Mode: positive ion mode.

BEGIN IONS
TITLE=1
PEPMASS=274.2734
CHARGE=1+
99.9895 3
102.0953 3
103.0980 3
106.0881 23 C4H12NO2+
107.0918 3
112.9690 3
144.9610 3
152.9506 4
167.9333 3
169.9148 2
170.9557 5
188.9731 3
200.2328 3
208.1113 3
208.9954 3
211.9918 3
212.2391 3 C14H30N+ (loss of C2H6O2)
227.1137 3
229.1656 3
230.2467 5 C14H32NO+ (loss of C2H4O)
234.9519 5
256.2624 32 C16H34NO+ (loss of H2O)
256.3081 3
256.8933 3
257.0399 3
257.2715 5
266.8485 3
274.2736 100 C16H36NO2+ (precursor)
END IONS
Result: Composition C16H36NO2+; not identified further. It comes off at 1077 s.
Ranked candidates: Palmitic acid, CCCCCCCCCCCCCCCC(=O)O as [M+NH4]+ 18%; Lauryldiethanolamine, CCCCCCCCCCCCN(CCO)CCO as [M+H]+ 5%; other 77%

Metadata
Organism: Homo sapiens
Acquired on: maXis
Study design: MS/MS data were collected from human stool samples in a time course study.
This injection: method: maXis instrument, MS/MS; material: stool
Title: Human Stool Study from Human Stool
